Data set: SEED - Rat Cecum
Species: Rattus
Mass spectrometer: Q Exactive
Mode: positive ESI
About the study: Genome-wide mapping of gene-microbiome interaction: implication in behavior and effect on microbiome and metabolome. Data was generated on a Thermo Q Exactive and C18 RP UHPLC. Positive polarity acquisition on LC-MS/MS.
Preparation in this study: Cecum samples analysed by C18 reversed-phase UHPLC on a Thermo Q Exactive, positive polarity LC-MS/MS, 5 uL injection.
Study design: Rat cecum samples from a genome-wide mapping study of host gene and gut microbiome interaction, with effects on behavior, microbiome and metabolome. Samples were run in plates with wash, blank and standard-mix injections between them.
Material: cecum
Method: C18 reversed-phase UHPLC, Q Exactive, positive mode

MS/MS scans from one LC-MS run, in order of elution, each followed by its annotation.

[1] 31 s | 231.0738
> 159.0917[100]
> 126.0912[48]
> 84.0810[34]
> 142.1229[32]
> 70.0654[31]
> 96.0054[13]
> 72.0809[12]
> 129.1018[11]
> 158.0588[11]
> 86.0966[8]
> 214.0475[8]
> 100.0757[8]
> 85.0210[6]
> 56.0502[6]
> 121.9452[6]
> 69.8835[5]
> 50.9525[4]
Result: Best structure, with high confidence: Kynurenine, Nc1ccccc1C(=O)CC(N)C(=O)O (C10H12N2O3, [M+Na]+). This ion alone may not settle the call.
Peak assignments: 56.0502 C3H6N+ loss of C7H6NNaO3 | 70.0654 C4H8N+ loss of C6H4NNaO3 | 72.0809 C4H10N+ loss of C6H2NNaO3 | 84.0810 C5H10N+ loss of C5H2NNaO3 | 96.0054 C2H3NNaO2+ loss of C8H9NO | 100.0757 C5H10NO+ loss of C5H2NNaO2 | 126.0912 C7H12NO+ loss of C3NNaO2 | 214.0475 C10H9NNaO3+ loss of NH3

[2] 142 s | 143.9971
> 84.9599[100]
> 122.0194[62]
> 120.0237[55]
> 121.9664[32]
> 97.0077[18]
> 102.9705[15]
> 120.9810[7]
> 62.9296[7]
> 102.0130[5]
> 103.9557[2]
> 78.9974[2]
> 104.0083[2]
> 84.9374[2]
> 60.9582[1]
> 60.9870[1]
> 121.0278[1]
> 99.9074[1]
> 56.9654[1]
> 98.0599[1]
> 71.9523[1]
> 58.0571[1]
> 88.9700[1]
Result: Unassigned.

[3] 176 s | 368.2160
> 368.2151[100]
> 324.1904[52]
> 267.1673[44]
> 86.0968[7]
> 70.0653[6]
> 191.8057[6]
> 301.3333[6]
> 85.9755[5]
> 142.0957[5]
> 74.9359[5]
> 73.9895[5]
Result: Ion C16H31N3NaO5+, likely [M+Na]+ of C16H31N3O5; structure open.
Peak assignments: 70.0653 C4H8N+ | 86.0968 C5H12N+ | 142.0957 C4H13N3NaO+ | 267.1673 C12H24N2NaO3+ loss of C4H7NO2 | 324.1904 C14H27N3NaO4+ loss of C2H4O | 368.2151 precursor
